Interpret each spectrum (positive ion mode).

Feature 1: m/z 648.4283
strong (>30%): 117.054 [C5H9O3+] 277.216 [C18H29O2+]
medium (5-30%): 87.044 [C4H7O2+] 121.064 [C8H9O+] 147.080 [C10H11O+] 161.081 [C7H13O4+] 165.091 [C10H13O2+] 233.189 [C16H25O+]
weak (<5%): 57.070 [C4H9+] 59.049 [C3H7O+] 89.059 [C4H9O2+] 103.038 [C4H7O3+] 133.085 [C6H13O3+] 209.117
ID: C33H62NO11+; most likely C33H58O11 as [M+NH4]+. No structure assigned. Likely class: Benzene and substituted derivatives. Confidence 0.99. Elutes at 19.3 min.
Structure candidates for C33H58O11 [M+NH4]+, most likely first: COC(=O)COCCOCCOCCOCCOCCOCCOCCOCCOc1ccc(C(C)(C)CC(C)(C)C)cc1 (in silico) 19%; CCCCCCCCc1ccc(OCCOCCOCCOCCOCCOCCOCCOCCOCC(=O)OC)cc1 4%; something else 77%

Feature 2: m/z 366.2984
strong (>30%): 130.159 [C8H20N+] 348.289 [C22H38NO2+ (loss of H2O)] 366.299 [C22H40NO3+ precursor]
medium (5-30%): 156.138 [C9H18NO+] 195.137 [C12H19O2+] 292.226 [C18H30NO2+ (loss of C4H10O)] 320.294 [C21H38NO+ (loss of CH2O2)]
weak (<5%): 109.101 139.075 149.132 151.148 177.127 264.231 310.237 [C18H32NO3+ (loss of C4H8)]
ID: C22H40NO3+; most likely C22H39NO3 as [M+H]+. No structure assigned. Confidence 0.91. Elutes at 19.4 min.

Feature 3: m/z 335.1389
strong (>30%): 251.046 [C12H12O4P+ (loss of C6H12)] 293.093 [C15H18O4P+ (loss of C3H6)]
weak (<5%): 269.057 335.136 [C18H24O4P+ precursor]
ID: C18H24O4P+; most likely C18H23O4P as [M+H]+. No structure assigned. Likely class: Organic phosphoric acids and derivatives. Confidence 0.98. Elutes at 19.5 min.
Structure candidates for C18H23O4P [M+H]+, most likely first: bis(2-propan-2-ylphenyl) hydrogen phosphate, CC(C)c1ccccc1OP(=O)(O)Oc1ccccc1C(C)C 6%; bis(4-propan-2-ylphenyl) hydrogen phosphate, CC(C)c1ccc(OP(=O)(O)Oc2ccc(C(C)C)cc2)cc1 6%; bis(3-propan-2-ylphenyl) hydrogen phosphate, CC(C)c1cccc(OP(=O)(O)Oc2cccc(C(C)C)c2)c1 6%; something else 82%

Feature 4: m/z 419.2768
strong (>30%): 151.112 [C10H15O+] 179.106 [C11H15O2+] 419.276 [C25H39O5+ precursor]
medium (5-30%): 149.023 [C8H5O3+] 151.074 [C9H11O2+] 207.137 [C13H19O2+] 211.132 [C12H19O3+] 235.133 387.252 [C24H35O4+ (loss of CH4O)]
weak (<5%): 95.086 [C7H11+] 109.101 [C8H13+] 133.102 [C10H13+] 369.245 401.281
ID: Ion formula C25H39O5+; adduct and structure open. Confidence 0.99. Elutes at 19.5 min.

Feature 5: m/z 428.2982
strong (>30%): 117.054 [C5H9O3+]
medium (5-30%): 87.044 [C4H7O2+] 121.064 [C8H9O+] 165.091 [C10H13O2+] 221.117 [C13H17O3+] 233.189 [C16H25O+] 277.216 [C18H29O2+] 299.148 [C15H23O6+]
weak (<5%): 57.070 59.049 147.080 153.091 161.080 [C7H13O4+] 317.158
ID: C23H42NO6+; most likely C23H38O6 as [M+NH4]+. No structure assigned. Likely class: Benzene and substituted derivatives. Confidence 0.99. Elutes at 19.6 min.
Structure candidates for C23H38O6 [M+NH4]+, most likely first: COC(=O)COCCOCCOCCOc1ccc(C(C)(C)CC(C)(C)C)cc1 (in silico) 20%; CCCCCCCCc1ccc(OCCOCCOCCOCC(=O)OC)cc1 4%; something else 76%

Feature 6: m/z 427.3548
strong (>30%): 427.355 [C29H47O2+ precursor]
medium (5-30%): 85.064 [C5H9O+] 109.101 [C8H13+] 111.117 [C8H15+] 123.116 [C9H15+] 133.101 [C10H13+] 147.117 [C11H15+] 173.132 [C13H17+] 187.148 [C14H19+] 271.205 [C19H27O+] 289.216 [C19H29O2+] 353.283 [C25H37O+ (loss of C4H10O)] 371.293 [C25H39O2+ (loss of C4H8)] 409.349
ID: Ion formula C29H47O2+; adduct and structure open. Confidence 0.96. Elutes at 19.8 min.
Structure candidates for C29H46O2 [M+H]+, most likely first: CC(C)=CC(=O)CC(C)C1CCC2C3CC=C4C(C)(C)C(O)CCC4(C)C3CCC12C 14%; something else 86%

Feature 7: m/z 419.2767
strong (>30%): 151.111 [C10H15O+] 179.106 [C11H15O2+]
medium (5-30%): 151.075 [C9H11O2+] 207.137 [C13H19O2+] 211.132 [C12H19O3+] 235.132 [C14H19O3+] 387.252 [C24H35O4+ (loss of CH4O)] 401.267 [C25H37O4+ (loss of H2O)]
weak (<5%): 137.096 189.127 209.117 221.153 249.147 369.241 [C24H33O3+ (loss of CH6O2)]
ID: Ion formula C25H39O5+; adduct and structure open. Confidence 0.99. Elutes at 19.9 min.

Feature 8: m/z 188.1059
strong (>30%): 160.112 [C11H14N+ (loss of CO)]
medium (5-30%): 188.106 [C12H14NO+ precursor]
weak (<5%): 118.065 145.088 168.056
ID: Ion formula C12H14NO+; adduct and structure open. Confidence 0.99. Elutes at 20.0 min.

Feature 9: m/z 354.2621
strong (>30%): 71.085 [C5H11+] 85.101 [C6H13+] 117.054 [C5H9O3+] 151.075 [C9H11O2+] 211.096 [C11H15O4+]
medium (5-30%): 57.070 [C4H9+]
weak (<5%): 59.049 90.054 121.064 [C8H9O+] 127.148 133.064
ID: Ion formula C20H36NO4+; adduct and structure open. Confidence 1.00. Elutes at 20.2 min.

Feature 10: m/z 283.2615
strong (>30%): 71.085 [C5H11+] 83.085 [C6H11+] 95.085 [C7H11+] 97.101 [C7H13+] 109.101 [C8H13+] 121.101 [C9H13+] 135.116 [C10H15+] 139.111 [C9H15O+] 149.132 [C11H17+] 153.127 [C10H17O+] 163.148 177.163 247.241 [C18H31+ (loss of 2 H2O)] 265.252 [C18H33O+ (loss of H2O)]
ID: Ion formula C18H35O2+; adduct and structure open. Confidence 1.00. Elutes at 20.3 min.

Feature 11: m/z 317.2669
strong (>30%): 71.085 [C5H11+] 85.101 [C6H13+] 103.039 [C4H7O3+] 117.054 [C5H9O3+]
medium (5-30%): 57.070 [C4H9+] 135.065 [C5H11O4+]
weak (<5%): 59.049 [C3H7O+] 75.044 99.117 271.170 285.164 287.178 299.143 302.130
ID: C18H37O4+; most likely C18H36O4 as [M+H]+. No structure assigned. Confidence 0.97. Elutes at 20.5 min.

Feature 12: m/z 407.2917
strong (>30%): 407.294 [C28H39O2+ precursor]
medium (5-30%): 69.069 [C5H9+] 83.085 [C6H11+] 109.101 [C8H13+] 121.101 [C9H13+] 123.116 [C9H15+] 173.095 [C12H13O+] 199.111 [C14H15O+] 225.127 [C16H17O+] 237.126 [C17H17O+] 263.141 265.157 [C19H21O+] 281.154 389.283 [C28H37O+ (loss of H2O)]
ID: Ion formula C28H39O2+; adduct and structure open. Confidence 0.97. Elutes at 20.6 min.

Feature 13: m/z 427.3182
strong (>30%): 369.277 [C25H37O2+ (loss of C3H6O)] 409.309 [C28H41O2+ (loss of H2O)] 427.320 [C28H43O3+ precursor]
medium (5-30%): 95.085 [C7H11+] 109.100 [C8H13+] 123.116 [C9H15+] 133.100 [C10H13+] 147.116 [C11H15+] 149.096 [C10H13O+] 163.111 [C11H15O+] 243.174 [C17H23O+] 351.267 [C25H35O+ (loss of C3H8O2)] 357.241 [C23H33O3+ (loss of C5H10)] 391.297 [C28H39O+ (loss of 2 H2O)]
ID: Ion formula C28H43O3+; adduct and structure open. Confidence 1.00. Elutes at 20.7 min.

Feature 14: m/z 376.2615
strong (>30%): 376.263 [C26H34NO+ precursor]
medium (5-30%): 319.192 [C22H25NO+•] 320.200 [C22H26NO+ (loss of C4H8)] 351.181 361.239 [C25H31NO+•]
weak (<5%): 151.822 277.144 294.978 304.169 [C21H22NO+ (loss of C5H12)] 306.186 318.035 318.184 346.215 [C24H28NO+ (loss of C2H6)] 358.220
ID: Ion formula C26H34NO+; adduct and structure open. Confidence 0.98. Elutes at 20.8 min.

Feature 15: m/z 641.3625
strong (>30%): 641.361 [C35H54NaO9+ precursor]
medium (5-30%): 133.101 [C10H13+] 173.131 [C13H17+] 262.252 291.118 [C14H20NaO5+] 482.434 500.447 537.316 [C31H46NaO6+] 581.342 [C33H50NaO7+ (loss of C2H4O2)]
weak (<5%): 145.101 [C11H13+] 149.096 [C10H13O+] 231.100 [C14H15O3+] 454.443 629.409
ID: Ion formula C35H54NaO9+; adduct and structure open. Confidence 0.90. Elutes at 20.9 min.

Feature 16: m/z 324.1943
strong (>30%): 171.104 [C12H13N+•] 309.172 [C20H23NO2+•] 324.196 [C21H26NO2+ precursor]
medium (5-30%): 144.081 [C10H10N+] 151.111 [C10H15O+] 210.091 [C14H12NO+] 282.186 296.200 [C20H26NO+ (loss of CO)]
weak (<5%): 89.911 150.132 186.128 193.863 301.007 301.232
ID: C21H26NO2+; most likely C21H25NO2 as [M+H]+. No structure assigned. Confidence 0.90. Elutes at 21.2 min.
Structure candidates for C21H25NO2 [M+H]+, most likely first: CN1C(=CC=C2C(=O)CC(C)(C)CC2=O)C(C)(C)c2ccccc21 8%; CN(C)c1ccc(C=CC=CC=C2C(=O)CC(C)(C)CC2=O)cc1 3%; something else 89%

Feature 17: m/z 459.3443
strong (>30%): 395.330 [C28H43O+ (loss of CH2O2 + H2O)] 413.340 [C28H45O2+ (loss of CH2O2)] 441.335 [C29H45O3+ (loss of H2O)]
medium (5-30%): 109.101 [C8H13+] 133.101 [C10H13+] 135.116 [C10H15+] 269.189 [C19H25O+] 271.205 [C19H27O+] 287.200 [C19H27O2+] 367.335 [C27H43+ (loss of C2H4O4)] 377.319 [C28H41+ (loss of CH6O4)] 385.346 [C27H45O+ (loss of C2H2O3)] 423.324 [C29H43O2+ (loss of 2 H2O)] 459.347 [C29H47O4+ precursor]
ID: Ion formula C29H47O4+; adduct and structure open. Confidence 1.00. Elutes at 21.4 min.

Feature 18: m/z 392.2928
strong (>30%): 336.232 [C23H30NO+ (loss of C4H8)] 392.294 [C27H38NO+ precursor]
medium (5-30%): 280.169 [C19H22NO+]
weak (<5%): 57.070 149.023 173.120 263.143 334.216
ID: C27H38NO+; most likely C27H37NO as [M+H]+. No structure assigned. Confidence 0.81. Elutes at 21.4 min.

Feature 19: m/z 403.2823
strong (>30%): 151.111 [C10H15O+] 179.106 [C11H15O2+]
medium (5-30%): 191.142 [C13H19O+] 211.132 [C12H19O3+] 219.137 [C14H19O2+] 371.258 [C24H35O3+ (loss of CH4O)] 385.273 [C25H37O3+ (loss of H2O)]
weak (<5%): 109.101 137.096 165.127 207.138 209.116 233.151 353.248
ID: Ion formula C25H39O4+; adduct and structure open. Confidence 0.94. Elutes at 21.5 min.

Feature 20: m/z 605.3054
strong (>30%): 193.049 [C10H9O4+] 345.166 [C18H26NaO5+] 493.182 [C26H30NaO8+] 605.306 [C34H46NaO8+ precursor]
medium (5-30%): 233.041 [C10H10NaO5+] 301.140 [C16H22NaO4+] 381.057 [C18H14NaO8+]
weak (<5%): 149.023 189.015 194.052 215.031 305.174 [C18H25O4+] 346.170 494.186
ID: C34H46NaO8+; most likely C34H46O8 as [M+Na]+. No structure assigned. Confidence 0.98. Elutes at 21.7 min.
Structure candidates for C34H46O8 [M+Na]+, most likely first: CCCCC(CC)COC(=O)c1ccccc1C(=O)OCCOC(=O)c1ccccc1C(=O)OCC(CC)CCCC 50%; something else 50%

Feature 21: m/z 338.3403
strong (>30%): 69.070 [C5H9+] 83.085 [C6H11+] 95.085 [C7H11+] 97.101 [C7H13+] 109.101 [C8H13+] 111.116 [C8H15+] 114.091 [C6H12NO+] 121.101 [C9H13+] 128.107 [C7H14NO+] 135.117 [C10H15+] 149.132 [C11H17+] 303.304 [C22H39+ (loss of H2O + NH3)] 321.314 [C22H41O+ (loss of NH3)] 338.341 [C22H44NO+ precursor]
ID: Ion formula C22H44NO+; adduct and structure open. Likely class: Fatty Acyls. Possibly formed in the source. Confidence 1.00. Elutes at 21.7 min.

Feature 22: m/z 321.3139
strong (>30%): 321.314 [C22H41O+ precursor]
medium (5-30%): 69.070 [C5H9+] 81.070 [C6H9+] 83.085 [C6H11+] 95.085 [C7H11+] 97.101 [C7H13+] 109.101 [C8H13+] 111.116 [C8H15+] 121.101 [C9H13+] 123.117 [C9H15+] 135.117 [C10H15+] 149.132 [C11H17+] 303.304 [C22H39+ (loss of H2O)]
weak (<5%): 137.132 [C10H17+]
ID: Ion formula C22H41O+; adduct and structure open. Likely class: Fatty Acyls. Possibly formed in the source. Confidence 1.00. May be an in-source fragment of scan 21. Elutes at 21.8 min.

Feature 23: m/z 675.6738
strong (>30%): 303.304 [C22H39+] 321.314 [C22H41O+] 338.341 [C22H44NO+]
medium (5-30%): 69.069 [C5H9+] 83.085 [C6H11+] 95.085 [C7H11+] 97.101 [C7H13+] 109.101 [C8H13+] 111.116 [C8H15+] 114.091 [C6H12NO+] 121.101 [C9H13+] 123.117 [C9H15+] 135.117 [C10H15+] 149.132 [C11H17+]
ID: Ion formula C44H87N2O2+; adduct and structure open. Likely class: Fatty Acyls. Confidence 0.99. Elutes at 21.8 min.

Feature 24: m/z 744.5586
strong (>30%): 324.325 [C21H42NO+] 550.518 [C35H68NO3+]
medium (5-30%): 244.227 [C14H30NO2+] 306.315 [C21H40N+] 532.508 [C35H66NO2+]
weak (<5%): 60.044 95.085 109.101 141.017 191.178 226.216 294.316 342.336 [C21H44NO2+] 568.528
ID: C41H78NO10+; most likely C41H77NO10 as [M+H]+. No structure assigned. Likely class: Sphingolipids. Confidence 0.92. Elutes at 22.2 min.
Structure candidates for C41H77NO10 [M+H]+, most likely first: CCCCCCCCCCCCC(O)C(=O)NC(COC1OC(C(=O)O)C(O)C(O)C1O)C(O)CCCCCCCCCC1CC1CCCCCC 50%; something else 50%

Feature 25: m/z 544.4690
strong (>30%): 81.069 [C6H9+] 95.085 [C7H11+] 252.231 [C16H30NO+] 257.226 [C19H29+] 274.252 [C19H32N+] 275.236 [C19H31O+] 526.460 [C35H60NO2+ (loss of H2O)]
medium (5-30%): 109.101 [C8H13+] 145.101 [C11H13+] 159.116 [C12H15+] 231.210 [C17H27+] 260.237 [C18H30N+] 292.263 [C19H34NO+] 544.472 [C35H62NO3+ precursor]
ID: Ion formula C35H62NO3+; adduct and structure open. Confidence 0.97. Elutes at 22.4 min.

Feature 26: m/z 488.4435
strong (>30%): 98.096 [C6H12N+] 133.101 [C10H13+] 151.111 [C10H15O+] 168.138 [C10H18NO+] 418.402 [C28H52NO+ (loss of C4H6O)] 488.445 [C32H58NO2+ precursor]
medium (5-30%): 81.069 [C6H9+] 93.069 [C7H9+] 107.085 [C8H11+] 109.101 [C8H13+] 150.127 [C10H16N+] 321.315 [C22H41O+] 338.340 [C22H44NO+] 348.324
ID: Ion formula C32H58NO2+; adduct and structure open. Confidence 0.94. Elutes at 22.7 min.

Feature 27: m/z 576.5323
strong (>30%): 304.299 [C21H38N+]
medium (5-30%): 97.101 [C7H13+] 272.257 [C16H34NO2+] 287.272 [C21H35+] 322.309 [C21H40NO+] 576.536 [C37H70NO3+ precursor]
weak (<5%): 81.070 [C6H9+] 83.085 [C6H11+] 96.080 [C6H10N+] 105.070 [C8H9+] 135.117 292.299 [C20H38N+] 338.304 368.314
ID: Ion formula C37H70NO3+; adduct and structure open. Confidence 0.95. Elutes at 24.3 min.

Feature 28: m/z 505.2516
strong (>30%): 195.002 [C3H9NaO6P+] 311.257 [C19H35O3+]
medium (5-30%): 176.992 [C3H7NaO5P+] 269.040 413.204 [C19H35NaO6P+ (loss of C3H8O3)] 487.242 [C22H41NaO8P+ (loss of H2O)] 505.251 [C22H43NaO9P+ precursor]
weak (<5%): 149.131 167.173 231.011 305.112 351.249 [C19H36NaO4+] 357.147 431.215 [C19H37NaO7P+ (loss of C3H6O2)]
ID: Lipid LPG 16:1 (C22H43O9P, [M+Na]+); chains and positions are not fixed. Confidence 0.97. Elutes at 24.7 min.

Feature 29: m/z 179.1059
strong (>30%): 179.106 [C11H15O2+ precursor]
medium (5-30%): 119.085 [C9H11+ (loss of C2H4O2)] 133.101 [C10H13+ (loss of CH2O2)] 151.075 [C9H11O2+ (loss of C2H4)] 151.111 [C10H15O+ (loss of CO)] 161.060 161.096 [C11H13O+ (loss of H2O)]
weak (<5%): 105.070 [C8H9+ (loss of C3H6O2)] 107.085 [C8H11+ (loss of C3H4O2)] 121.065 [C8H9O+ (loss of C3H6O)] 123.080 [C8H11O+ (loss of C3H4O)] 133.065 [C9H9O+ (loss of C2H6O)] 137.060 [C8H9O2+ (loss of C3H6)] 137.096 [C9H13O+ (loss of C2H2O)]
ID: Ion formula C11H15O2+; adduct and structure open. Confidence 1.00. Elutes at 25.9 min.

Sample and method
Source given for the study: environmental samples
Acquired on: LTQ Orbitrap Elite
Study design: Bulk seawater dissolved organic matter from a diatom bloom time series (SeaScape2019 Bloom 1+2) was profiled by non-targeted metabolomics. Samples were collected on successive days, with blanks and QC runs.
Extract: solid phase extraction, PPL 200 mg
Material: bulk seawater dissolved organic matter
Dataset: IIN - SeaScape2019 Bloom1+2 Bulk Water Community Metabolome (DOM)
